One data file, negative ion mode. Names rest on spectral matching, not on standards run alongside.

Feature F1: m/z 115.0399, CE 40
71.0502 100 C4H7O- loss of CO2
97.9312 77
115.0401 48 precursor
71.0135 18 C3H3O2- loss of C2H4O
97.0294 15 C5H5O2- loss of H2O
Result: Likely formula C5H8O3 ([M-H]-, ion C5H7O3-). Observed at 12.4 min.
Structure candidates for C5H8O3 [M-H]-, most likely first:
  0.15 5-oxopentanoate, O=CCCCC(=O)O
  0.07 4-hydroxypent-2-enoic acid, CC(O)C=CC(=O)O
  0.07 3-hydroxypent-3-enoic acid, CC=C(O)CC(=O)O
  0.71 other

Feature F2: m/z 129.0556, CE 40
129.0560 100 precursor
85.0291 76 C4H5O2- loss of C2H4O
85.0660 53 C5H9O- loss of CO2
57.0342 49 C3H5O- loss of C3H4O2
59.0136 48 C2H3O2- loss of C4H6O
68.9957 42
83.0497 35 C5H7O- loss of CH2O2
56.0559 31
Result: Ion formula C6H9O3-; adduct and structure open. Observed at 12.8 min.

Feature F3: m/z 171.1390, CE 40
171.1389 100 precursor
127.0765 6 C7H11O2- loss of C3H8
96.9598 3
78.9587 2
127.1127 2 C8H15O- loss of C2H4O
153.0920 1
109.0658 1 C7H9O- loss of C3H10O
59.0134 1 C2H3O2- loss of C8H16
99.0448 1 C5H7O2- loss of C5H12
169.1866 1
150.9526 1
Result: Likely formula C10H20O2 ([M-H]-, ion C10H19O2-). Observed at 12.3 min.

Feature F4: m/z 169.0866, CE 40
125.0970 100 C8H13O- loss of CO2
78.9589 20
169.0859 17 precursor
57.0342 6 C3H5O- loss of C6H8O2
117.0521 4
98.9422 3
147.0567 3
Result: Likely formula C9H14O3 ([M-H]-, ion C9H13O3-). Observed at 12.4 min.

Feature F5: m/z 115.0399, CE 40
71.0501 100 C4H7O- loss of CO2
97.9310 74
115.0400 56 precursor
71.0139 17 C3H3O2- loss of C2H4O
Result: Likely formula C5H8O3 ([M-H]-, ion C5H7O3-). Observed at 12.6 min.
Structure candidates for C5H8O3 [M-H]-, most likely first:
  0.21 Levulinic acid, CC(=O)CCC(=O)O
  0.06 3-Oxopentanoic acid, CCC(=O)CC(=O)O
  0.05 5-oxopentanoate, O=CCCCC(=O)O
  0.68 other

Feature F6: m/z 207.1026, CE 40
93.0345 100 C6H5O- loss of C6H10O2
137.0245 88 C7H5O3- loss of C5H10
207.1028 80 precursor
85.0654 15 C5H9O- loss of C7H6O2
126.9286 10
78.9584 9
87.0811 7 C5H11O- loss of C7H4O2
Result: Likely formula C12H16O3 ([M-H]-, ion C12H15O3-). Class: Benzene and substituted derivatives. Observed at 12.9 min.
Structure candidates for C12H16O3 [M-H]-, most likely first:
  0.32 Isoamyl salicylate, CC(C)CCOC(=O)c1ccccc1O
  0.21 Amyl salicylate, CCCCCOC(=O)c1ccccc1O
  0.04 2-methylbutyl 2-hydroxybenzoate, CCC(C)COC(=O)c1ccccc1O
  0.43 other

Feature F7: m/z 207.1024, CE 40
137.0243 100 C7H5O3- loss of C5H10
93.0344 100 C6H5O- loss of C6H10O2
207.1024 75 precursor
85.0658 14 C5H9O- loss of C7H6O2
91.0184 10
78.9587 10
126.9282 8
Result: Likely formula C12H16O3 ([M-H]-, ion C12H15O3-). Class: Benzene and substituted derivatives. Observed at 12.4 min.
Structure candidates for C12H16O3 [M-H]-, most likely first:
  0.32 Isoamyl salicylate, CC(C)CCOC(=O)c1ccccc1O
  0.21 Amyl salicylate, CCCCCOC(=O)c1ccccc1O
  0.04 2-methylbutyl 2-hydroxybenzoate, CCC(C)COC(=O)c1ccccc1O
  0.43 other

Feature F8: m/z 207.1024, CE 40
137.0243 100 C7H5O3- loss of C5H10
93.0344 99 C6H5O- loss of C6H10O2
207.1029 78 precursor
85.0657 18 C5H9O- loss of C7H6O2
91.0187 12
126.9290 12
78.9588 7
125.1575 6
Result: Likely formula C12H16O3 ([M-H]-, ion C12H15O3-). Observed at 12.7 min.
Structure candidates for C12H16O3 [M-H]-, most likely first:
  0.32 Isoamyl salicylate, CC(C)CCOC(=O)c1ccccc1O
  0.21 Amyl salicylate, CCCCCOC(=O)c1ccccc1O
  0.04 2-methylbutyl 2-hydroxybenzoate, CCC(C)COC(=O)c1ccccc1O
  0.43 other

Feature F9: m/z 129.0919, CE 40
129.0921 100 precursor
85.0295 3 C4H5O2- loss of C3H8
85.0659 2 C5H9O- loss of C2H4O
111.0448 2
68.9953 2
Result: Likely formula C7H14O2 ([M-H]-, ion C7H13O2-). Observed at 12.8 min.
Structure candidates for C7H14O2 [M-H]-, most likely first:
  0.16 2,2-Dimethylpentanoic acid, CCCC(C)(C)C(=O)O
  0.10 2-Ethyl-2-methylbutanoic acid, CCC(C)(CC)C(=O)O
  0.08 alpha-ethyl valeric acid, CCCC(CC)C(=O)O
  0.08 2-methylhexanoic acid, CCCCC(C)C(=O)O
  0.07 3,4-dimethyl valeric acid, CC(C)C(C)CC(=O)O
  0.51 other

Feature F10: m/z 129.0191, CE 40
59.0137 100 C2H3O2- loss of C3H2O2
85.0294 89 C4H5O2- loss of CO2
85.0657 72
57.0341 57 C3H5O- loss of C2O3
Result: Ion formula C5H5O4-; adduct and structure open. Observed at 12.4 min.

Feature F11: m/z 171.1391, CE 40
171.1390 100 precursor
127.0764 6 C7H11O2- loss of C3H8
96.9600 3
78.9589 2
127.1128 1 C8H15O- loss of C2H4O
59.0137 1 C2H3O2- loss of C8H16
109.0653 1 C7H9O- loss of C3H10O
92.0428 1
66.9686 1
153.0930 1
Result: Likely formula C10H20O2 ([M-H]-, ion C10H19O2-). Observed at 12.9 min.

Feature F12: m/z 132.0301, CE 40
88.0403 100 C3H6NO2- loss of CO2
132.0302 48 precursor
115.0037 36 C4H3O4- loss of NH3
71.0139 20 C3H3O2- loss of CH3NO2
97.8724 8
80.9710 8
Result: Ion formula C4H6NO4-; adduct and structure open. Class: Carboxylic acids and derivatives. Observed at 12.4 min.

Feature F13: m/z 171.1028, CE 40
171.1039 100 precursor
127.0763 68 C7H11O2- loss of C2H4O
96.9599 25
78.9588 22
127.1127 18 C8H15O- loss of CO2
109.0658 10 C7H9O- loss of C2H6O2
59.0134 9 C2H3O2- loss of C7H12O
153.0926 9 C9H13O2- loss of H2O
83.0499 9 C5H7O- loss of C4H8O2
137.8391 7
Result: Ion formula C9H15O3-; adduct and structure open. Observed at 12.9 min.

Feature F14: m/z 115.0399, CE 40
71.0503 100 C4H7O- loss of CO2
97.9316 65
115.0401 55 precursor
97.0294 18 C5H5O2- loss of H2O
106.1472 13
72.9966 11
Result: Likely formula C5H8O3 ([M-H]-, ion C5H7O3-). Observed at 12.8 min.
Structure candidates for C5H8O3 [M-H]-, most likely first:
  0.37 Levulinic acid, CC(=O)CCC(=O)O
  0.10 5-oxopentanoate, O=CCCCC(=O)O
  0.53 other

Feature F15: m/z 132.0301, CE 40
88.0404 100 C3H6NO2- loss of CO2
132.0301 51 precursor
115.0036 36 C4H3O4- loss of NH3
71.0139 15 C3H3O2- loss of CH3NO2
Result: Ion formula C4H6NO4-; adduct and structure open. Observed at 12.8 min.

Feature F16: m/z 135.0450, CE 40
135.0450 100 precursor
107.0500 50 C7H7O- loss of CO
93.0345 34 C6H5O- loss of C2H2O
109.9418 29
92.0252 14
78.9588 11
108.0399 11
75.0084 7
90.9334 6
85.9077 5
Result: Likely formula C8H8O2 ([M-H]-, ion C8H7O2-). Class: Benzene and substituted derivatives. Observed at 12.7 min.
Structure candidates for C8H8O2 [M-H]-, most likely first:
  0.14 Phenylacetic acid, O=C(O)Cc1ccccc1
  0.14 2-Hydroxyacetophenone, O=C(CO)c1ccccc1
  0.06 2'-Hydroxyacetophenone, CC(=O)c1ccccc1O
  0.04 3-Hydroxyacetophenone, CC(=O)c1cccc(O)c1
  0.03 Methyl benzoate, COC(=O)c1ccccc1
  0.59 other

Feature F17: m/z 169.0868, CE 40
125.0971 100 C8H13O- loss of CO2
169.0859 16 precursor
78.9587 10
79.0881 4
148.1830 3
64.9069 3
Result: Likely formula C9H14O3 ([M-H]-, ion C9H13O3-). Observed at 12.8 min.

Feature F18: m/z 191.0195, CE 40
111.0086 100 C5H3O3- loss of CH4O4
87.0086 45 C3H3O3- loss of C3H4O4
85.0294 28 C4H5O2- loss of C2H2O5
191.0196 17 precursor
172.9408 10
108.9695 8
154.9300 8
73.0292 7
75.0449 7
57.0343 6 C3H5O- loss of C3H2O6
129.0191 6 C5H5O4- loss of CH2O3
124.1552 5
143.9498 5
149.1385 4
Result: C6H8O7, seen as [M-H]-. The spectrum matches Citric acid, O=C(O)CC(O)(CC(=O)O)C(=O)O (MSI level 2). Belongs to Carboxylic acids and derivatives. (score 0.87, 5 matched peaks). Observed at 12.3 min.

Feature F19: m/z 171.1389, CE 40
171.1389 100 precursor
127.0762 6 C7H11O2- loss of C3H8
96.9600 3
78.9590 2
127.1127 2 C8H15O- loss of C2H4O
59.0135 1 C2H3O2- loss of C8H16
153.0911 1
71.0499 1 C4H7O- loss of C6H12O
125.0968 1 C8H13O- loss of C2H6O
156.8678 1
68.0917 1
Result: Likely formula C10H20O2 ([M-H]-, ion C10H19O2-). Observed at 12.7 min.

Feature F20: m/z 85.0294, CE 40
85.0295 100 precursor
57.0344 7 C3H5O- loss of CO
59.0135 5 C2H3O2- loss of C2H2
Result: Ion formula C4H5O2-; adduct and structure open. Another ion of the same compound would help confirm this. Observed at 12.6 min.

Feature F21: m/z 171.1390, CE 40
171.1389 100 precursor
127.0762 6 C7H11O2- loss of C3H8
78.9590 3
96.9599 2
127.1123 2 C8H15O- loss of C2H4O
59.0136 1 C2H3O2- loss of C8H16
153.0915 1
57.0343 1 C3H5O- loss of C7H14O
71.0502 1 C4H7O- loss of C6H12O
Result: Likely formula C10H20O2 ([M-H]-, ion C10H19O2-). Observed at 12.5 min.

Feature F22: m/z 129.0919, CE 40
129.0919 100 precursor
85.0294 4 C4H5O2- loss of C3H8
85.0654 3 C5H9O- loss of C2H4O
83.0658 2
59.0134 2 C2H3O2- loss of C5H10
106.8463 2
59.9058 2
Result: Likely formula C7H14O2 ([M-H]-, ion C7H13O2-). Class: Fatty Acyls. Observed at 12.6 min.

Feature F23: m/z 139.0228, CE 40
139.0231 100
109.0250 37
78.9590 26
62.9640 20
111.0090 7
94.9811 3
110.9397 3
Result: Unknown. Observed at 12.7 min.

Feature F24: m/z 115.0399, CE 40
71.0501 100 C4H7O- loss of CO2
97.9314 69
115.0400 48 precursor
71.0138 15 C3H3O2- loss of C2H4O
Result: Likely formula C5H8O3 ([M-H]-, ion C5H7O3-). Observed at 12.9 min.
Structure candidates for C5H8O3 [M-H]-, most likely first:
  0.21 Levulinic acid, CC(=O)CCC(=O)O
  0.06 3-Oxopentanoic acid, CCC(=O)CC(=O)O
  0.05 5-oxopentanoate, O=CCCCC(=O)O
  0.68 other

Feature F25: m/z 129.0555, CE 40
129.0555 100 precursor
59.0135 59 C2H3O2- loss of C4H6O
85.0293 52 C4H5O2- loss of C2H4O
85.0657 48 C5H9O- loss of CO2
57.0343 39 C3H5O- loss of C3H4O2
85.0383 27
61.9089 27
Result: Ion formula C6H9O3-; adduct and structure open. Observed at 12.5 min.

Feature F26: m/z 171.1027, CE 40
171.1036 100 precursor
127.0762 58 C7H11O2- loss of C2H4O
96.9601 30
78.9590 17
127.1126 17 C8H15O- loss of CO2
109.0656 8 C7H9O- loss of C2H6O2
59.0137 7 C2H3O2- loss of C7H12O
153.0916 6 C9H13O2- loss of H2O
123.9900 6
Result: Ion formula C9H15O3-; adduct and structure open. Observed at 12.5 min.

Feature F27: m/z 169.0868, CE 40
125.0970 100 C8H13O- loss of CO2
78.9590 15
169.0859 13 precursor
57.0341 6 C3H5O- loss of C6H8O2
154.0095 3
136.1450 3
Result: Likely formula C9H14O3 ([M-H]-, ion C9H13O3-). Observed at 12.6 min.

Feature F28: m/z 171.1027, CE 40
171.1036 100 precursor
127.0764 51 C7H11O2- loss of C2H4O
78.9591 32
96.9597 26
127.1127 18 C8H15O- loss of CO2
59.0135 9 C2H3O2- loss of C7H12O
125.0969 7 C8H13O- loss of CH2O2
92.8590 7
134.0708 6
64.8972 6
Result: Ion formula C9H15O3-; adduct and structure open. Observed at 12.7 min.

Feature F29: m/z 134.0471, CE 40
134.0471 100 precursor
107.0362 19 C4H3N4- loss of HCN
92.0253 4 C4H2N3- loss of CH2N2
78.9587 1
Result: Ion formula C5H4N5-; adduct and structure open. Observed at 12.4 min.

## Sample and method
Mass spectrometer: Thermo Q Exactive HF-X Orbitrap
Preparation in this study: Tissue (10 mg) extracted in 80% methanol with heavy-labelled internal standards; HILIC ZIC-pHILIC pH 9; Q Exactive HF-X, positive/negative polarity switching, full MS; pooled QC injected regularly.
Method: data-dependent MS/MS, negative mode
Run type: pooled QC
This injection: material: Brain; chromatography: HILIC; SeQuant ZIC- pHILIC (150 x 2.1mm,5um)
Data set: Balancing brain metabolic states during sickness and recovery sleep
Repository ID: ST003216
